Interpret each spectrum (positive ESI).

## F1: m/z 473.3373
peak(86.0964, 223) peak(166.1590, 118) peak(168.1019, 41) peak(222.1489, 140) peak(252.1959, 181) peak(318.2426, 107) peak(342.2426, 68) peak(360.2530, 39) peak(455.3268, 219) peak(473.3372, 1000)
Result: Composition C28H45N2O4+; not identified further. Eluted at 7.7 min.
Fragment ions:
473.3372 = precursor
455.3268 = C28H43N2O3+
360.2530 = C22H34NO3+
342.2426 = C22H32NO2+
318.2426 = C20H32NO2+
252.1959 = C15H26NO2+
222.1489 = C13H20NO2+
168.1019 = C9H14NO2+
166.1590 = C11H20N+
86.0964 = C5H12N+

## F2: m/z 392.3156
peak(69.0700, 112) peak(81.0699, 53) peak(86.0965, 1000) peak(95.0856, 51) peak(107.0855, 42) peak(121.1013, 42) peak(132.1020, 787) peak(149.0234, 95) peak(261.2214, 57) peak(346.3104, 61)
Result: FA 18:3 amide of leucine, C24H41NO3, [M+H]+ (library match). (N-acyl amide). Eluted at 7.7 min.
Fragment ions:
346.3104 = C23H40NO+
261.2214 = C18H29O+
149.0234 = C8H5O3+
132.1020 = C6H14NO2+
107.0855 = C8H11+
95.0856 = C7H11+
86.0965 = C5H12N+
81.0699 = C6H9+

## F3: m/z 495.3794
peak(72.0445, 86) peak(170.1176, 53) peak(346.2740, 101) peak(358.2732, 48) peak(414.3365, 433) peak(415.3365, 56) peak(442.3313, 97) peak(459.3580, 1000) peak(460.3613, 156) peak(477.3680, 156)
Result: Composition C28H51N2O5+; not identified further. Eluted at 7.7 min.
Fragment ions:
477.3680 = C28H49N2O4+
459.3580 = C28H47N2O3+
442.3313 = C28H44NO3+
414.3365 = C27H44NO2+
346.2740 = C22H36NO2+
170.1176 = C9H16NO2+
72.0445 = C3H6NO+

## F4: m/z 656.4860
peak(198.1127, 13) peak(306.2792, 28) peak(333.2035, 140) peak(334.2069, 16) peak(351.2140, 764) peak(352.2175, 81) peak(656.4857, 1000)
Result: Unassigned. Eluted at 7.8 min.

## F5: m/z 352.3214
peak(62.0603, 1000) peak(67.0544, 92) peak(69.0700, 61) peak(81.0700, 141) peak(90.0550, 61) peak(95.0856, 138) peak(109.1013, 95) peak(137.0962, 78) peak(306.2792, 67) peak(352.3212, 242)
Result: Level 3: NAE 20:2 | C22H41NO2 | [M+H]+. Eluted at 7.8 min.
Fragment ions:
352.3212 = precursor
306.2792 = C20H36NO+
137.0962 = C9H13O+
109.1013 = C8H13+
95.0856 = C7H11+
90.0550 = C3H8NO2+
81.0700 = C6H9+
69.0700 = C5H9+
67.0544 = C5H7+
62.0603 = C2H8NO+

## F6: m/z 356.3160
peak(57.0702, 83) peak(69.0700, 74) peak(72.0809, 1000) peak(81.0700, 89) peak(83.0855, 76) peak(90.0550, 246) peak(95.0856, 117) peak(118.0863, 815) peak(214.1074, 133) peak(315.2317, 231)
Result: C21H42NO3+; most likely C21H41NO3 as [M+H]+. No structure assigned. Class: Carboxylic acids and derivatives. Eluted at 8.1 min.
Fragment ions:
118.0863 = C5H12NO2+
95.0856 = C7H11+
90.0550 = C3H8NO2+
83.0855 = C6H11+
81.0700 = C6H9+
72.0809 = C4H10N+
69.0700 = C5H9+
57.0702 = C4H9+

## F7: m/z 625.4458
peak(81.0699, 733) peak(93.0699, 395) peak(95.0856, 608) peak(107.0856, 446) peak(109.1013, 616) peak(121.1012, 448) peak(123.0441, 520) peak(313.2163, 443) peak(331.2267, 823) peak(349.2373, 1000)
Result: Best ion formula, uncertain: C39H61O6+. Eluted at 8.1 min.
Fragment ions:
349.2373 = C21H33O4+
331.2267 = C21H31O3+
313.2163 = C21H29O2+
123.0441 = C7H7O2+
109.1013 = C8H13+
107.0856 = C8H11+
95.0856 = C7H11+
93.0699 = C7H9+
81.0699 = C6H9+

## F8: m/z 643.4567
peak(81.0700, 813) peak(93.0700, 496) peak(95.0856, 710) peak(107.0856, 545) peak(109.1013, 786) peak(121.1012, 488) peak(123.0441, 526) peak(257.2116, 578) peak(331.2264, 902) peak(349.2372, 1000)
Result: Composition C39H63O7+; not identified further. Eluted at 8.2 min.
Fragment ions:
349.2372 = C21H33O4+
331.2264 = C21H31O3+
257.2116 = C15H29O3+
123.0441 = C7H7O2+
109.1013 = C8H13+
107.0856 = C8H11+
95.0856 = C7H11+
93.0700 = C7H9+
81.0700 = C6H9+

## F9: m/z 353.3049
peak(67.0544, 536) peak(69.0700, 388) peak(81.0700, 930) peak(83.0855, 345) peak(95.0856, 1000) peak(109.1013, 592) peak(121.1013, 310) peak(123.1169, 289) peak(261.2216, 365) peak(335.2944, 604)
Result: Composition C22H41O3+; not identified further. Eluted at 8.2 min.
Fragment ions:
335.2944 = C22H39O2+
123.1169 = C9H15+
109.1013 = C8H13+
95.0856 = C7H11+
83.0855 = C6H11+
81.0700 = C6H9+
69.0700 = C5H9+
67.0544 = C5H7+

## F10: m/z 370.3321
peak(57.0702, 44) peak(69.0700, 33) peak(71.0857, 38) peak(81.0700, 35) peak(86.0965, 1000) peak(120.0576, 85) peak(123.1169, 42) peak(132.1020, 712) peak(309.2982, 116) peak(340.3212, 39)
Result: C22H44NO3+; most likely C22H43NO3 as [M+H]+. No structure assigned. Class: Carboxylic acids and derivatives. Eluted at 8.4 min.
Structure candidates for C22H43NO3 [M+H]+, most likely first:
Leu-C16:0, CCCCCCCCCCCCCCCC(=O)NC(CC(C)C)C(=O)O, p=30%
N-Palmitoyl isoleucine, CCCCCCCCCCCCCCCC(=O)NC(C(=O)O)C(C)CC, p=9%
other, p=61%
Fragment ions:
132.1020 = C6H14NO2+
123.1169 = C9H15+
86.0965 = C5H12N+
57.0702 = C4H9+

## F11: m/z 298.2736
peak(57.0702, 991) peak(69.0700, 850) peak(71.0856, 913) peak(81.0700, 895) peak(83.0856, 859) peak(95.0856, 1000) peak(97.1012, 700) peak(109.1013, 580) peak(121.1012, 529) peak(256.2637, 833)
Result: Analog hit: FA 18:1 amide | [M+H]+ | delta +15.9949 | +O. 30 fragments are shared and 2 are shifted. Likely C18H35NO2, observed as [M+H]+. Suggests an extra oxygen (hydroxylated or oxidized form). The link is tentative. Eluted at 8.4 min.
Fragment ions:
256.2637 = C16H34NO+
109.1013 = C8H13+
97.1012 = C7H13+
95.0856 = C7H11+
83.0856 = C6H11+
81.0700 = C6H9+
71.0856 = C5H11+
69.0700 = C5H9+
57.0702 = C4H9+

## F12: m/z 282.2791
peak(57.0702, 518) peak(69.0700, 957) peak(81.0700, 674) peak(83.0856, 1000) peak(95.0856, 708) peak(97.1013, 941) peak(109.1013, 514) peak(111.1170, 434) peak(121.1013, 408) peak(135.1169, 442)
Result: [M+H]+ of C18H35NO. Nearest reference: FA 18:1 amide; the fit is partial. Double-bond position and branching are not determined. (fatty acid amide). Eluted at 8.4 min.
Fragment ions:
135.1169 = C10H15+
111.1170 = C8H15+
109.1013 = C8H13+
97.1013 = C7H13+
95.0856 = C7H11+
83.0856 = C6H11+
81.0700 = C6H9+
69.0700 = C5H9+
57.0702 = C4H9+

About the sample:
Sample origin: Alternaria
MS platform: Q Exactive
Run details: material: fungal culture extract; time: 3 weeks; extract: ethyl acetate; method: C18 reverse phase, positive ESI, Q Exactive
Title: Chemical and Genetic Fungal Diversity
